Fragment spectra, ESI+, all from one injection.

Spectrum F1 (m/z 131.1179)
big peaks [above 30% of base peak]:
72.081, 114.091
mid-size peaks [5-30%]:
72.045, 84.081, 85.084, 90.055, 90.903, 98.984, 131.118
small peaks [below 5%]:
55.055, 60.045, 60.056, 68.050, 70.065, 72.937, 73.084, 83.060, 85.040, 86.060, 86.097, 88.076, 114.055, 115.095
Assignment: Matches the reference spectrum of N-acetylputrescine. Formula C6H14N2O, ion [M+H]+, structure CC(=O)NCCCCN. Belongs to Carboximidic acids and derivatives. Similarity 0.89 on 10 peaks. tR 17 s.
Peak assignments: 55.055 = C4H7+ loss of C2H8N2O; 60.045 = C2H6NO+ loss of C4H9N; 72.045 = C3H6NO+ loss of C3H9N; 72.081 = C4H10N+ loss of C2H5NO; 84.081 = C5H10N+ loss of CH5NO; 86.097 = C5H12N+ loss of CH3NO; 114.091 = C6H12NO+ loss of NH3; 131.118 = precursor

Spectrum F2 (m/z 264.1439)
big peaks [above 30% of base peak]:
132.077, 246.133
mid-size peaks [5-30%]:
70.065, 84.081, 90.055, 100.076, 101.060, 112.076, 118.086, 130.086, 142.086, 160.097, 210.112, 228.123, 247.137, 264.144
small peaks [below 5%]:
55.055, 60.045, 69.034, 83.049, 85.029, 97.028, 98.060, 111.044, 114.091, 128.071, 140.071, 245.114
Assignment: Likely formula C11H21NO6 ([M+H]+, ion C11H22NO6+). Confidence 0.96. tR 19 s.
Peak assignments: 70.065 = C4H8N+ loss of C7H14O6; 84.081 = C5H10N+ loss of C6H12O6; 90.055 = C3H8NO2+ loss of C8H14O4; 100.076 = C5H10NO+ loss of C6H12O5; 101.060 = C5H9O2+ loss of C6H13NO4; 112.076 = C6H10NO+ loss of C5H12O5; 118.086 = C5H12NO2+ loss of C6H10O4; 130.086 = C6H12NO2+ loss of C5H10O4; 142.086 = C7H12NO2+ loss of C4H10O4; 160.097 = C7H14NO3+ loss of C4H8O3; 210.112 = C11H16NO3+ loss of 3 H2O; 228.123 = C11H18NO4+ loss of 2 H2O; 246.133 = C11H20NO5+ loss of H2O; 264.144 = precursor

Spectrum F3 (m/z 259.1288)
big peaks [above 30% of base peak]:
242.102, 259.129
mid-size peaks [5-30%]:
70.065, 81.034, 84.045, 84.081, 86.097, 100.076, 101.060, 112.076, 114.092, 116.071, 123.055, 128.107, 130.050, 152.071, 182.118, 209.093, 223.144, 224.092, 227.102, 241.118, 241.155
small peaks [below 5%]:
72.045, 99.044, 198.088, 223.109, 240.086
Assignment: Likely formula C11H18N2O5 ([M+H]+, ion C11H19N2O5+). Class: Carboxylic acids and derivatives. Confidence 0.82. tR 20 s.
Peak assignments: 70.065 = C4H8N+ loss of C7H11NO5; 72.045 = C3H6NO+ loss of C8H13NO4; 81.034 = C5H5O+ loss of C6H14N2O4; 84.045 = C4H6NO+ loss of C7H13NO4; 84.081 = C5H10N+ loss of C6H9NO5; 86.097 = C5H12N+ loss of C6H7NO5; 99.044 = C5H7O2+ loss of C6H12N2O3; 100.076 = C5H10NO+ loss of C6H9NO4; 101.060 = C5H9O2+ loss of C6H10N2O3; 112.076 = C6H10NO+ loss of C5H9NO4; 114.092 = C6H12NO+ loss of C5H7NO4; 116.071 = C5H10NO2+ loss of C6H9NO3; 123.055 = C6H7N2O+ loss of C5H12O4; 128.107 = C7H14NO+ loss of C4H5NO4; 130.050 = C5H8NO3+ loss of C6H11NO2; 152.071 = C8H10NO2+ loss of C3H9NO3; 182.118 = C10H16NO2+ loss of CH3NO3; 209.093 = C10H13N2O3+ loss of CH6O2; 224.092 = C11H14NO4+ loss of H2O + NH3; 227.102 = C10H15N2O4+ loss of CH4O; 241.118 = C11H17N2O4+ loss of H2O; 242.102 = C11H16NO5+ loss of NH3; 259.129 = precursor

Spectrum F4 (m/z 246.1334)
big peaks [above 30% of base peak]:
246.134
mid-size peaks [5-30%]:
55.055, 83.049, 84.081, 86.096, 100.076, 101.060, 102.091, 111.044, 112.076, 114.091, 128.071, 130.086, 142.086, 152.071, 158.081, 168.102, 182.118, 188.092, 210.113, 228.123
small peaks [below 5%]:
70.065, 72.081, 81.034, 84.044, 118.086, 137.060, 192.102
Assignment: Ion formula C11H20NO5+; adduct and structure open. Confidence 0.99. tR 21 s.
Peak assignments: 55.055 = C4H7+ loss of C7H13NO5; 70.065 = C4H8N+ loss of C7H12O5; 72.081 = C4H10N+ loss of C7H10O5; 81.034 = C5H5O+ loss of C6H15NO4; 83.049 = C5H7O+ loss of C6H13NO4; 84.044 = C4H6NO+ loss of C7H14O4; 84.081 = C5H10N+ loss of C6H10O5; 86.096 = C5H12N+ loss of C6H8O5; 100.076 = C5H10NO+ loss of C6H10O4; 101.060 = C5H9O2+ loss of C6H11NO3; 102.091 = C5H12NO+ loss of C6H8O4; 111.044 = C6H7O2+ loss of C5H13NO3; 112.076 = C6H10NO+ loss of C5H10O4; 114.091 = C6H12NO+ loss of C5H8O4; 118.086 = C5H12NO2+ loss of C6H8O3; 128.071 = C6H10NO2+ loss of C5H10O3; 130.086 = C6H12NO2+ loss of C5H8O3; 137.060 = C8H9O2+ loss of C3H11NO3; 142.086 = C7H12NO2+ loss of C4H8O3; 152.071 = C8H10NO2+ loss of C3H10O3; 158.081 = C7H12NO3+ loss of C4H8O2; 168.102 = C9H14NO2+ loss of C2H6O3; 182.118 = C10H16NO2+ loss of CH2O2 + H2O; 188.092 = C8H14NO4+ loss of C3H6O; 192.102 = C11H14NO2+ loss of 3 H2O; 210.113 = C11H16NO3+ loss of 2 H2O; 228.123 = C11H18NO4+ loss of H2O; 246.134 = precursor

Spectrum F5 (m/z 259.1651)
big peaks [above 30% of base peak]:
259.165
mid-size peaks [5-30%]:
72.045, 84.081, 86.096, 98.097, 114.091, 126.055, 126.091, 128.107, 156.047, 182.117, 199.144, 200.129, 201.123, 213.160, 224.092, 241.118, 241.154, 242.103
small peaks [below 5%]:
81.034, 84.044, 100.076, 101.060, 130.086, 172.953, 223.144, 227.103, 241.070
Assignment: Likely formula C12H22N2O4 ([M+H]+, ion C12H23N2O4+). Confidence 0.94. tR 22 s.
Peak assignments: 72.045 = C3H6NO+ loss of C9H17NO3; 81.034 = C5H5O+ loss of C7H18N2O3; 84.044 = C4H6NO+ loss of C8H17NO3; 84.081 = C5H10N+ loss of C7H13NO4; 86.096 = C5H12N+ loss of C7H11NO4; 98.097 = C6H12N+ loss of C6H11NO4; 100.076 = C5H10NO+ loss of C7H13NO3; 101.060 = C5H9O2+ loss of C7H14N2O2; 114.091 = C6H12NO+ loss of C6H11NO3; 126.055 = C6H8NO2+ loss of C6H15NO2; 126.091 = C7H12NO+ loss of C5H11NO3; 128.107 = C7H14NO+ loss of C5H9NO3; 130.086 = C6H12NO2+ loss of C6H11NO2; 182.117 = C10H16NO2+ loss of C2H7NO2; 199.144 = C10H19N2O2+ loss of C2H4O2; 200.129 = C10H18NO3+ loss of C2H5NO; 201.123 = C9H17N2O3+ loss of C3H6O; 213.160 = C11H21N2O2+ loss of CH2O2; 223.144 = C12H19N2O2+ loss of 2 H2O; 241.154 = C12H21N2O3+ loss of H2O; 259.165 = precursor
Candidates for C12H22N2O4 [M+H]+, with the chance of each: CC(=O)NCCCCCNC(=O)CCCC(=O)O (in silico) (22%); none of these (78%)

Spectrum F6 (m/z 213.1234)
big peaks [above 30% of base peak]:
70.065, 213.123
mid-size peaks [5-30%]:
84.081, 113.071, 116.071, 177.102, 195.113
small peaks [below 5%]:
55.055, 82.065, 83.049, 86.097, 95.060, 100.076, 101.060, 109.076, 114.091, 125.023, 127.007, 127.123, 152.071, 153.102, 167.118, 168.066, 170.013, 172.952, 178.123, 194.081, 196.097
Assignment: Likely formula C10H16N2O3 ([M+H]+, ion C10H17N2O3+). Class: Carboxylic acids and derivatives. Confidence 0.89. tR 22 s.
Peak assignments: 70.065 = C4H8N+ loss of C6H9NO3; 84.081 = C5H10N+ loss of C5H7NO3; 86.097 = C5H12N+ loss of C5H5NO3; 101.060 = C5H9O2+ loss of C5H8N2O; 113.071 = C5H9N2O+ loss of C5H8O2; 116.071 = C5H10NO2+ loss of C5H7NO; 177.102 = C10H13N2O+ loss of 2 H2O; 195.113 = C10H15N2O2+ loss of H2O; 213.123 = precursor
Candidates for C10H16N2O3 [M+H]+, with the chance of each: Pro-Pro, O=C(O)C1CCCN1C(=O)C1CCCN1 (44%); none of these (56%)

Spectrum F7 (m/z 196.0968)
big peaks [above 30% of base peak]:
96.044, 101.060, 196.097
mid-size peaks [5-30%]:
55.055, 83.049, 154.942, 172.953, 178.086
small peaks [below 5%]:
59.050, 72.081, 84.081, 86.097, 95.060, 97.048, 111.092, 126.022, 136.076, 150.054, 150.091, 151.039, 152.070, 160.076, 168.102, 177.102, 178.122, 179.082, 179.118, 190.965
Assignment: Ion formula C10H14NO3+; adduct and structure open. Confidence 0.99. tR 22 s.
Peak assignments: 55.055 = C4H7+ loss of C6H7NO3; 59.050 = C3H7O+ loss of C7H7NO2; 83.049 = C5H7O+ loss of C5H7NO2; 96.044 = C5H6NO+ loss of C5H8O2; 101.060 = C5H9O2+ loss of C5H5NO; 136.076 = C8H10NO+ loss of C2H4O2; 178.086 = C10H12NO2+ loss of H2O; 196.097 = precursor

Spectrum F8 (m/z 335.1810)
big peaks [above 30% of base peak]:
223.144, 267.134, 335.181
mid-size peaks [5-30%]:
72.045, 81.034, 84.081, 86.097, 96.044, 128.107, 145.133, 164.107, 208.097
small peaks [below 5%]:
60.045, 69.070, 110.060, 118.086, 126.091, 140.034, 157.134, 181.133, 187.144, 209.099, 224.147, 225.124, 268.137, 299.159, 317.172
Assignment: Level 4: C14H26N2O7 | [M+H]+. tR 23 s.
Peak assignments: 72.045 = C3H6NO+; 81.034 = C5H5O+; 84.081 = C5H10N+; 86.097 = C5H12N+; 96.044 = C5H6NO+; 128.107 = C7H14NO+; 145.133 = C7H17N2O+ loss of C7H10O6; 164.107 = C10H14NO+ loss of C4H13NO6; 208.097 = C11H14NO3+ loss of C3H13NO4; 223.144 = C12H19N2O2+ loss of C2H8O5; 267.134 = C13H19N2O4+ loss of CH8O3; 335.181 = precursor

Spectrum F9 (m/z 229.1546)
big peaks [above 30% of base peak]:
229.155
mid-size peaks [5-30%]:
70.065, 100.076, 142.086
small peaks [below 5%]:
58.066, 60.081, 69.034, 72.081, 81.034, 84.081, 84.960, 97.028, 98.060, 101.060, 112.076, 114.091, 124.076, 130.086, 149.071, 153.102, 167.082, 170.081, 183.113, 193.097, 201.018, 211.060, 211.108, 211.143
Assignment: Ion formula C11H21N2O3+; adduct and structure open. Confidence 0.99. tR 23 s.
Peak assignments: 58.066 = C3H8N+ loss of C8H13NO3; 60.081 = C3H10N+ loss of C8H11NO3; 69.034 = C4H5O+ loss of C7H16N2O2; 70.065 = C4H8N+ loss of C7H13NO3; 72.081 = C4H10N+ loss of C7H11NO3; 81.034 = C5H5O+ loss of C6H16N2O2; 84.081 = C5H10N+ loss of C6H11NO3; 97.028 = C5H5O2+ loss of C6H16N2O; 98.060 = C5H8NO+ loss of C6H13NO2; 100.076 = C5H10NO+ loss of C6H11NO2; 101.060 = C5H9O2+ loss of C6H12N2O; 112.076 = C6H10NO+ loss of C5H11NO2; 114.091 = C6H12NO+ loss of C5H9NO2; 124.076 = C7H10NO+ loss of C4H11NO2; 130.086 = C6H12NO2+ loss of C5H9NO; 142.086 = C7H12NO2+ loss of C4H9NO; 149.071 = C8H9N2O+ loss of C3H12O2; 153.102 = C8H13N2O+ loss of C3H8O2; 167.082 = C8H11N2O2+ loss of C3H10O; 170.081 = C8H12NO3+ loss of C3H9N; 183.113 = C9H15N2O2+ loss of C2H6O; 229.155 = precursor

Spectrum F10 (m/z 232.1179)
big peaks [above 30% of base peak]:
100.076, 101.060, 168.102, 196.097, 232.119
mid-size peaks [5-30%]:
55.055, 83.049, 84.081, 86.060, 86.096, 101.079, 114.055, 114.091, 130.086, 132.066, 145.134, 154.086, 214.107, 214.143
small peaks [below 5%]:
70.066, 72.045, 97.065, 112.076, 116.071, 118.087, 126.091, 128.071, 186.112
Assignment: Likely formula C10H17NO5 ([M+H]+, ion C10H18NO5+). Confidence 0.92. tR 23 s.
Peak assignments: 55.055 = C4H7+ loss of C6H11NO5; 70.066 = C4H8N+ loss of C6H10O5; 83.049 = C5H7O+ loss of C5H11NO4; 84.081 = C5H10N+ loss of C5H8O5; 86.060 = C4H8NO+ loss of C6H10O4; 86.096 = C5H12N+ loss of C5H6O5; 100.076 = C5H10NO+ loss of C5H8O4; 101.060 = C5H9O2+ loss of C5H9NO3; 112.076 = C6H10NO+ loss of C4H8O4; 114.055 = C5H8NO2+ loss of C5H10O3; 114.091 = C6H12NO+ loss of C4H6O4; 116.071 = C5H10NO2+ loss of C5H8O3; 118.087 = C5H12NO2+ loss of C5H6O3; 128.071 = C6H10NO2+ loss of C4H8O3; 130.086 = C6H12NO2+ loss of C4H6O3; 132.066 = C5H10NO3+ loss of C5H8O2; 154.086 = C8H12NO2+ loss of C2H6O3; 168.102 = C9H14NO2+ loss of CH2O2 + H2O; 186.112 = C9H16NO3+ loss of CH2O2; 196.097 = C10H14NO3+ loss of 2 H2O; 214.107 = C10H16NO4+ loss of H2O; 232.119 = precursor

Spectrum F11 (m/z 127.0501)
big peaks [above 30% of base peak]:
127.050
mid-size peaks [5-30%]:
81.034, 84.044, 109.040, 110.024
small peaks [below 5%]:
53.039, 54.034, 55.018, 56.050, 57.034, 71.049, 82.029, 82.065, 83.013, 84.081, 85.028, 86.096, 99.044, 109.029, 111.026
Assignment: C5H6N2O2, [M+H]+: Thymine or an isomer (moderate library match). Cc1cnc(O)nc1O. (Organoheterocyclic compounds > Diazines). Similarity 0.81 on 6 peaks. tR 23 s.
Peak assignments: 54.034 = C3H4N+ loss of C2H3NO2; 56.050 = C3H6N+ loss of C2HNO2; 82.029 = C4H4NO+ loss of CH3NO; 84.044 = C4H6NO+ loss of HNCO; 109.040 = C5H5N2O+ loss of H2O; 110.024 = C5H4NO2+ loss of NH3; 127.050 = precursor

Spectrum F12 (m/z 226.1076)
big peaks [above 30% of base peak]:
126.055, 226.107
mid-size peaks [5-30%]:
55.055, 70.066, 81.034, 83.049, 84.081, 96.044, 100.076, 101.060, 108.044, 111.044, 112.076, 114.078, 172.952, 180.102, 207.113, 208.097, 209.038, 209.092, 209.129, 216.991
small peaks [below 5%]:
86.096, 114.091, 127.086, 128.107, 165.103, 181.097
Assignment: Ion formula C11H16NO4+; adduct and structure open. Confidence 0.99. tR 24 s.
Peak assignments: 55.055 = C4H7+ loss of C7H9NO4; 70.066 = C4H8N+ loss of C7H8O4; 81.034 = C5H5O+ loss of C6H11NO3; 83.049 = C5H7O+ loss of C6H9NO3; 84.081 = C5H10N+ loss of C6H6O4; 86.096 = C5H12N+ loss of C6H4O4; 96.044 = C5H6NO+ loss of C6H10O3; 100.076 = C5H10NO+ loss of C6H6O3; 101.060 = C5H9O2+ loss of C6H7NO2; 108.044 = C6H6NO+ loss of C5H10O3; 111.044 = C6H7O2+ loss of C5H9NO2; 112.076 = C6H10NO+ loss of C5H6O3; 114.091 = C6H12NO+ loss of C5H4O3; 126.055 = C6H8NO2+ loss of C5H8O2; 128.107 = C7H14NO+ loss of C4H2O3; 180.102 = C10H14NO2+ loss of CH2O2; 208.097 = C11H14NO3+ loss of H2O; 226.107 = precursor

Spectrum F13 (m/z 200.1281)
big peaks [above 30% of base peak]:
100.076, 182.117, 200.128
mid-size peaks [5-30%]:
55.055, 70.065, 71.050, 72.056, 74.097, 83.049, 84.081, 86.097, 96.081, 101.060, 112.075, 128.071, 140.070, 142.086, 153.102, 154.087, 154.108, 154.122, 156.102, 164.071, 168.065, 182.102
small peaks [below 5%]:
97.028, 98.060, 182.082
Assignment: Ion formula C10H18NO3+; adduct and structure open. Confidence 0.99. tR 24 s.
Peak assignments: 55.055 = C4H7+ loss of C6H11NO3; 70.065 = C4H8N+ loss of C6H10O3; 71.050 = C4H7O+ loss of C6H11NO2; 74.097 = C4H12N+ loss of C6H6O3; 83.049 = C5H7O+ loss of C5H11NO2; 84.081 = C5H10N+ loss of C5H8O3; 86.097 = C5H12N+ loss of C5H6O3; 96.081 = C6H10N+ loss of C4H8O3; 97.028 = C5H5O2+ loss of C5H13NO; 98.060 = C5H8NO+ loss of C5H10O2; 100.076 = C5H10NO+ loss of C5H8O2; 101.060 = C5H9O2+ loss of C5H9NO; 112.075 = C6H10NO+ loss of C4H8O2; 128.071 = C6H10NO2+ loss of C4H8O; 140.070 = C7H10NO2+ loss of C3H8O; 142.086 = C7H12NO2+ loss of C3H6O; 154.087 = C8H12NO2+ loss of C2H6O; 154.122 = C9H16NO+ loss of CH2O2; 156.102 = C8H14NO2+ loss of C2H4O; 182.117 = C10H16NO2+ loss of H2O; 200.128 = precursor

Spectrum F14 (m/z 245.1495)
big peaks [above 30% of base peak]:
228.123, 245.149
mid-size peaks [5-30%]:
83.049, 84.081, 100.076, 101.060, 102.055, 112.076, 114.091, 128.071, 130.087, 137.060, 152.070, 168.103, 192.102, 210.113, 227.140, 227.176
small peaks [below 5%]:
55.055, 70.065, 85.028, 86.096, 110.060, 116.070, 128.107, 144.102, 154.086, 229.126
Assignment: Ion formula C11H21N2O4+; adduct and structure open. Confidence 0.98. tR 24 s.
Peak assignments: 55.055 = C4H7+ loss of C7H14N2O4; 70.065 = C4H8N+ loss of C7H13NO4; 83.049 = C5H7O+ loss of C6H14N2O3; 84.081 = C5H10N+ loss of C6H11NO4; 85.028 = C4H5O2+ loss of C7H16N2O2; 86.096 = C5H12N+ loss of C6H9NO4; 100.076 = C5H10NO+ loss of C6H11NO3; 101.060 = C5H9O2+ loss of C6H12N2O2; 102.055 = C4H8NO2+ loss of C7H13NO2; 110.060 = C6H8NO+ loss of C5H13NO3; 112.076 = C6H10NO+ loss of C5H11NO3; 114.091 = C6H12NO+ loss of C5H9NO3; 116.070 = C5H10NO2+ loss of C6H11NO2; 128.071 = C6H10NO2+ loss of C5H11NO2; 128.107 = C7H14NO+ loss of C4H7NO3; 130.087 = C6H12NO2+ loss of C5H9NO2; 137.060 = C8H9O2+ loss of C3H12N2O2; 152.070 = C8H10NO2+ loss of C3H11NO2; 154.086 = C8H12NO2+ loss of C3H9NO2; 168.103 = C9H14NO2+ loss of C2H7NO2; 192.102 = C11H14NO2+ loss of 2 H2O + NH3; 210.113 = C11H16NO3+ loss of H2O + NH3; 227.140 = C11H19N2O3+ loss of H2O; 228.123 = C11H18NO4+ loss of NH3; 245.149 = precursor

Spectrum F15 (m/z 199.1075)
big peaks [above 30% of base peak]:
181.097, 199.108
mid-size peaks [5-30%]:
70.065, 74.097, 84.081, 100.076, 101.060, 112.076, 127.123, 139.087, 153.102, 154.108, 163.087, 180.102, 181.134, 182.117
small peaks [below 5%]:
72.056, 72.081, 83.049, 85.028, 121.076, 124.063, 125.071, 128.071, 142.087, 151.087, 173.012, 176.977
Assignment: Ion formula C9H15N2O3+; adduct and structure open. Confidence 0.98. tR 25 s.
Peak assignments: 70.065 = C4H8N+ loss of C5H7NO3; 72.081 = C4H10N+ loss of C5H5NO3; 74.097 = C4H12N+ loss of C5H3NO3; 83.049 = C5H7O+ loss of C4H8N2O2; 84.081 = C5H10N+ loss of C4H5NO3; 85.028 = C4H5O2+ loss of C5H10N2O; 100.076 = C5H10NO+ loss of C4H5NO2; 101.060 = C5H9O2+ loss of C4H6N2O; 112.076 = C6H10NO+ loss of C3H5NO2; 121.076 = C7H9N2+ loss of C2H6O3; 124.063 = C6H8N2O+•; 125.071 = C6H9N2O+ loss of C3H6O2; 127.123 = C7H15N2+ loss of C2O3; 128.071 = C6H10NO2+ loss of C3H5NO; 139.087 = C7H11N2O+ loss of C2H4O2; 142.087 = C7H12NO2+ loss of C2H3NO; 151.087 = C8H11N2O+ loss of CH4O2; 153.102 = C8H13N2O+ loss of CH2O2; 163.087 = C9H11N2O+ loss of 2 H2O; 181.097 = C9H13N2O2+ loss of H2O; 199.108 = precursor

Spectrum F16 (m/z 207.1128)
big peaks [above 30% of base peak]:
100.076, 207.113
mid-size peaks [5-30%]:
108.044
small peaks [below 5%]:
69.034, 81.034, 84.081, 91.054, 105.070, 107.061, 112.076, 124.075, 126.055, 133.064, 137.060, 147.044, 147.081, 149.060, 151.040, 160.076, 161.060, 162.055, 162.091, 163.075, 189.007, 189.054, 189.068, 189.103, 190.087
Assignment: Ion formula C11H15N2O2+; adduct and structure open. Confidence 1.00. tR 26 s.
Peak assignments: 84.081 = C5H10N+ loss of C6H5NO2; 100.076 = C5H10NO+ loss of C6H5NO; 105.070 = C8H9+ loss of C3H6N2O2; 108.044 = C6H6NO+ loss of C5H9NO; 112.076 = C6H10NO+ loss of C5H5NO; 126.055 = C6H8NO2+ loss of C5H7N; 161.060 = C10H9O2+ loss of CH6N2; 162.091 = C10H12NO+ loss of CH3NO; 190.087 = C11H12NO2+ loss of NH3; 207.113 = precursor

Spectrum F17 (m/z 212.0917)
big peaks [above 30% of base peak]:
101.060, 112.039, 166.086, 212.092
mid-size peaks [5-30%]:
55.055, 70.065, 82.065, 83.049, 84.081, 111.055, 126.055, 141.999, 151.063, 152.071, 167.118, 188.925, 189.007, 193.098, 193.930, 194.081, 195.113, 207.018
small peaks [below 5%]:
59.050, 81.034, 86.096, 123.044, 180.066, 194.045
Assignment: Likely formula C10H13NO4 ([M+H]+, ion C10H14NO4+). Confidence 0.89. tR 26 s.
Peak assignments: 55.055 = C4H7+ loss of C6H7NO4; 59.050 = C3H7O+ loss of C7H7NO3; 70.065 = C4H8N+ loss of C6H6O4; 81.034 = C5H5O+ loss of C5H9NO3; 82.065 = C5H8N+ loss of C5H6O4; 83.049 = C5H7O+ loss of C5H7NO3; 84.081 = C5H10N+ loss of C5H4O4; 101.060 = C5H9O2+ loss of C5H5NO2; 112.039 = C5H6NO2+ loss of C5H8O2; 123.044 = C7H7O2+ loss of C3H7NO2; 126.055 = C6H8NO2+ loss of C4H6O2; 152.071 = C8H10NO2+ loss of C2H4O2; 166.086 = C9H12NO2+ loss of CH2O2; 180.066 = C9H10NO3+ loss of CH4O; 194.081 = C10H12NO3+ loss of H2O; 212.092 = precursor

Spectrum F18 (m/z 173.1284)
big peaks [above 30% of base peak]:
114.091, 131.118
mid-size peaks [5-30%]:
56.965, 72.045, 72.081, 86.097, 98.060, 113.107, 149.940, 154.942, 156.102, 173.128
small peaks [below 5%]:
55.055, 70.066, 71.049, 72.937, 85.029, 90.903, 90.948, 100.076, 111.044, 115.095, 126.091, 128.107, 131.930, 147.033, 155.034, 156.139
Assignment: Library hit: N-(4-acetamidobutyl)acetamide; C8H16N2O2; [M+H]+; CC(=O)NCCCCNC(C)=O. (Organic acids and derivatives > Carboxylic acids and derivatives). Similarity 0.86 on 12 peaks. tR 29 s.
Peak assignments: 55.055 = C4H7+ loss of C4H10N2O2; 70.066 = C4H8N+ loss of C4H9NO2; 72.045 = C3H6NO+ loss of C5H11NO; 72.081 = C4H10N+ loss of C4H7NO2; 86.097 = C5H12N+ loss of C3H5NO2; 100.076 = C5H10NO+ loss of C3H7NO; 113.107 = C6H13N2+ loss of C2H4O2; 114.091 = C6H12NO+ loss of C2H5NO; 128.107 = C7H14NO+ loss of CH3NO; 131.118 = C6H15N2O+ loss of C2H2O; 156.102 = C8H14NO2+ loss of NH3; 173.128 = precursor

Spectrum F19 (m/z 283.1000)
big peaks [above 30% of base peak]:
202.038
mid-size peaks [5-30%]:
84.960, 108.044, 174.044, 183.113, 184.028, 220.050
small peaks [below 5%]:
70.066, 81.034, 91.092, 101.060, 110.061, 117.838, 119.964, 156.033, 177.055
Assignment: No confident match or formula. tR 31 s.

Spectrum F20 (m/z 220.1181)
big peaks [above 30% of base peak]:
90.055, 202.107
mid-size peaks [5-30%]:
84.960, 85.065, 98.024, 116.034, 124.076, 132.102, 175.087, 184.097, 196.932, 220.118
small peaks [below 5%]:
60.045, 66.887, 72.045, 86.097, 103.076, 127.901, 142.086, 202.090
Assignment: Level 3: C9H17NO5 | [M+H]+ | pantothenic acid or isomer | CC(C)(CO)C(O)C(=O)NCCC(=O)O. Class: Organooxygen compounds. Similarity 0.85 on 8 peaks. tR 34 s.
Peak assignments: 72.045 = C3H6NO+ loss of C6H12O4; 90.055 = C3H8NO2+ loss of C6H10O3; 98.024 = C4H4NO2+ loss of C5H14O3; 103.076 = C5H11O2+ loss of C4H7NO3; 116.034 = C4H6NO3+ loss of C5H12O2; 124.076 = C7H10NO+ loss of C2H8O4; 184.097 = C9H14NO3+ loss of 2 H2O; 202.107 = C9H16NO4+ loss of H2O; 220.118 = precursor

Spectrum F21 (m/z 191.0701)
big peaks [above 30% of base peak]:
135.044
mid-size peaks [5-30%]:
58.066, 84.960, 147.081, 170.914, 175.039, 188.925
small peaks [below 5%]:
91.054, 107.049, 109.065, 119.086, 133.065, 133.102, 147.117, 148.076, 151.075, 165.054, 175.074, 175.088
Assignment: Ion formula C11H11O3+; adduct and structure open. Confidence 0.93. tR 50 s.
Peak assignments: 135.044 = C8H7O2+ loss of C3H4O; 147.081 = C10H11O+ loss of CO2; 175.039 = C10H7O3+ loss of CH4

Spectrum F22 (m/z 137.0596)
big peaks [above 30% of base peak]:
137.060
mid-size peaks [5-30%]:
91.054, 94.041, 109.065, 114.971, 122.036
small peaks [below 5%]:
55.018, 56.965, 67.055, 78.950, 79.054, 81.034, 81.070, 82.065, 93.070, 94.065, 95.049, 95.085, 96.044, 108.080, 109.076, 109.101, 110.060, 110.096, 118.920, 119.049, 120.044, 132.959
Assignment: Ion formula C8H9O2+; adduct and structure open. Confidence 0.98. tR 54 s.
Peak assignments: 67.055 = C5H7+ loss of C3H2O2; 79.054 = C6H7+ loss of C2H2O2; 81.034 = C5H5O+ loss of C3H4O; 81.070 = C6H9+ loss of C2O2; 91.054 = C7H7+ loss of CH2O2; 93.070 = C7H9+ loss of CO2; 94.041 = C6H6O+•; 95.049 = C6H7O+ loss of C2H2O; 109.065 = C7H9O+ loss of CO; 119.049 = C8H7O+ loss of H2O; 122.036 = C7H6O2+•; 137.060 = precursor

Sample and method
Source: Homo sapiens
Acquired on: Q Exactive
Sample metadata: time: waking; extract: 80% methanol; material: saliva
Study: SEED - Saliva Dataset
Tags: saliva, human, SEED
MassIVE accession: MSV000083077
